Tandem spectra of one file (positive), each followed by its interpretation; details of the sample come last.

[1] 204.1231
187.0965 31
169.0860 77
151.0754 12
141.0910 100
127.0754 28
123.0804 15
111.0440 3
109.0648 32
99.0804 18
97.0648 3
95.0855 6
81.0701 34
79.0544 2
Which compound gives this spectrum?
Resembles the [M+NH4]+ spectrum of gamma-Octanolactone (CCCCC1CCC(=O)O1, m/z 160.1332); the precursor differs by +CO2. That gives C9H14O4 ([M+NH4]+). Suggests a carboxyl group added. Treat the relationship as a lead only. tR 2.0 min.
Annotated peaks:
187.0965 C9H15O4+ (loss of NH3)
169.0860 C9H13O3+ (loss of H2O + NH3)
151.0754 C9H11O2+ (loss of 2 H2O + NH3)
141.0910 C8H13O2+ (loss of CH5NO2)
127.0754 C7H11O2+ (loss of C2H7NO2)
111.0440 C6H7O2+ (loss of C3H11NO2)
81.0701 C6H9+
79.0544 C6H7+

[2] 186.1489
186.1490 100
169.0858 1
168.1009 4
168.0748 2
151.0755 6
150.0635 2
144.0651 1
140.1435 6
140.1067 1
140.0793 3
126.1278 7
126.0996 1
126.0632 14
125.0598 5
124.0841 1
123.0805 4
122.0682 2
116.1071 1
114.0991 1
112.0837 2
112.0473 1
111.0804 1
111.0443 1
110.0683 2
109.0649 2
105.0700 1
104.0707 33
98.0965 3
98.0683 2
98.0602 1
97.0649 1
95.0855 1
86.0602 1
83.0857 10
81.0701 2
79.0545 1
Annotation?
Likely formula C10H19NO2 ([M+H]+, ion C10H20NO2+). Confidence 0.98. tR 2.0 min.
Annotated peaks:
186.1490 C10H20NO2+ precursor
140.1435 C9H18N+ (loss of CH2O2)
126.1278 C8H16N+ (loss of C2H4O2)
116.1071 C6H14NO+ (loss of C4H6O)
109.0649 C7H9O+ (loss of C3H11NO)
104.0707 C4H10NO2+ (loss of C6H10)
98.0965 C6H12N+ (loss of C4H8O2)
83.0857 C6H11+
81.0701 C6H9+

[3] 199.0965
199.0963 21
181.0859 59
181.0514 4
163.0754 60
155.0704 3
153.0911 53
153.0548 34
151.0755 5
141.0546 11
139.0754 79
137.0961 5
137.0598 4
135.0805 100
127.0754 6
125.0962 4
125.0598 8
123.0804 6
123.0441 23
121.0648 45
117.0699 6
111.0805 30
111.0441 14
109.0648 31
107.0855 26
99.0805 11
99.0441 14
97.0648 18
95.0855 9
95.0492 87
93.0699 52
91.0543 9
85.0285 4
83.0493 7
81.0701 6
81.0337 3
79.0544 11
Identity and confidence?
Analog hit: 7,8-dihydroxy-3,5,7-trimethyl-8,8a-dihydro-1H-isochromen-6(7H)-one | CC1=CC2=C(C)C(=O)C(C)(O)C(O)C2CO1 | [M+H]+ | delta -26.0157 | -C2H2. Ion C10H15O4+, neutral C10H14O4. The link is tentative. tR 2.0 min.
Annotated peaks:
199.0963 C10H15O4+ precursor
181.0859 C10H13O3+ (loss of H2O)
163.0754 C10H11O2+ (loss of 2 H2O)
153.0911 C9H13O2+ (loss of CH2O2)
151.0755 C9H11O2+ (loss of CH4O2)
139.0754 C8H11O2+ (loss of C2H4O2)
137.0961 C9H13O+ (loss of CH2O3)
137.0598 C8H9O2+ (loss of C2H6O2)
125.0962 C8H13O+ (loss of C2H2O3)
123.0441 C7H7O2+ (loss of C3H8O2)
121.0648 C8H9O+ (loss of C2H6O3)
117.0699 C9H9+ (loss of CH6O4)
111.0805 C7H11O+ (loss of C3H4O3)
109.0648 C7H9O+ (loss of C3H6O3)
107.0855 C8H11+ (loss of C2H4O4)
97.0648 C6H9O+
95.0492 C6H7O+
93.0699 C7H9+
91.0543 C7H7+
83.0493 C5H7O+
81.0701 C6H9+
81.0337 C5H5O+
79.0544 C6H7+

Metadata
Source given for the study: environmental samples
Instrument: Q Exactive
Study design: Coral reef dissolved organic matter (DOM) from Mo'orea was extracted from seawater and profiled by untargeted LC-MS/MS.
Material: seawater DOM (PPL extract)
Method: Q Exactive LC-MS/MS, PPL extract
Setting: coral reef, Mo'orea
Data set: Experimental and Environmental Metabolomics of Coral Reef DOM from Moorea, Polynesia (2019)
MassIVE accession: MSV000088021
